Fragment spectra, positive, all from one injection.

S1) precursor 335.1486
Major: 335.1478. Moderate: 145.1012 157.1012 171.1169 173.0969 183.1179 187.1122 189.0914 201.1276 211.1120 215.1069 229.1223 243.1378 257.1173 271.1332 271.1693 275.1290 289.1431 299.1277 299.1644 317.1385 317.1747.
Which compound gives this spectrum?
The ion is C18H23O6+. Observed at 6.1 min.
Fragment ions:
  335.1478 = precursor
  317.1385 = C18H21O5+ (loss of H2O)
  299.1277 = C18H19O4+ (loss of 2 H2O)
  289.1431 = C17H21O4+ (loss of CH2O2)
  271.1332 = C17H19O3+ (loss of CH2O2 + H2O)
  257.1173 = C16H17O3+ (loss of C2H6O3)
  243.1378 = C16H19O2+ (loss of C2H4O4)
  229.1223 = C15H17O2+
  215.1069 = C14H15O2+
  211.1120 = C15H15O+
  201.1276 = C14H17O+
  189.0914 = C12H13O2+
  187.1122 = C13H15O+
  183.1179 = C14H15+
  173.0969 = C12H13O+
  171.1169 = C13H15+
  157.1012 = C12H13+
  145.1012 = C11H13+

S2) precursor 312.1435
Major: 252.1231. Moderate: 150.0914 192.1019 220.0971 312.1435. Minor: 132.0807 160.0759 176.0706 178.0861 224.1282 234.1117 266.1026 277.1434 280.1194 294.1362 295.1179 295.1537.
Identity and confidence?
Tentative composition C15H22NO6+. Observed at 6.2 min.
Fragment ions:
  312.1435 = precursor
  266.1026 = C13H16NO5+ (loss of C2H6O)
  252.1231 = C13H18NO4+ (loss of C2H4O2)
  234.1117 = C13H16NO3+ (loss of C2H6O3)
  224.1282 = C12H18NO3+ (loss of C3H4O3)
  220.0971 = C12H14NO3+ (loss of C3H8O3)
  192.1019 = C11H14NO2+
  178.0861 = C10H12NO2+
  176.0706 = C10H10NO2+
  160.0759 = C10H10NO+
  150.0914 = C9H12NO+
  132.0807 = C9H10N+

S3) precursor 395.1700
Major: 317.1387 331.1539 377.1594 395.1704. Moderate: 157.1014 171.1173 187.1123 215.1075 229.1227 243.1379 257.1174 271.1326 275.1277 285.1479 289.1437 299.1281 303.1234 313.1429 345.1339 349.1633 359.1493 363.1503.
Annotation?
Ion C20H27O8+, likely [M+H]+ of C20H26O8; structure open. Observed at 6.2 min.
Fragment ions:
  395.1704 = precursor
  377.1594 = C20H25O7+ (loss of H2O)
  359.1493 = C20H23O6+ (loss of 2 H2O)
  345.1339 = C19H21O6+ (loss of CH6O2)
  331.1539 = C19H23O5+ (loss of CH2O2 + H2O)
  317.1387 = C18H21O5+ (loss of C2H6O3)
  313.1429 = C19H21O4+ (loss of CH6O4)
  303.1234 = C17H19O5+ (loss of C3H8O3)
  299.1281 = C18H19O4+ (loss of C2H8O4)
  289.1437 = C17H21O4+
  285.1479 = C18H21O3+
  275.1277 = C16H19O4+
  271.1326 = C17H19O3+
  257.1174 = C16H17O3+
  243.1379 = C16H19O2+
  229.1227 = C15H17O2+
  215.1075 = C14H15O2+
  187.1123 = C13H15O+
  171.1173 = C13H15+
  157.1014 = C12H13+

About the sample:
Source given for the study: environmental samples
MS platform: Q Exactive
Study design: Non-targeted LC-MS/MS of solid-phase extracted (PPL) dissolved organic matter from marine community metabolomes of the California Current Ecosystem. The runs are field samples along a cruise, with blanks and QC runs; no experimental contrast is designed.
Latitude and longitude as deposited: 34.85 N, 121.57 W
Material: seawater dissolved organic matter
Method: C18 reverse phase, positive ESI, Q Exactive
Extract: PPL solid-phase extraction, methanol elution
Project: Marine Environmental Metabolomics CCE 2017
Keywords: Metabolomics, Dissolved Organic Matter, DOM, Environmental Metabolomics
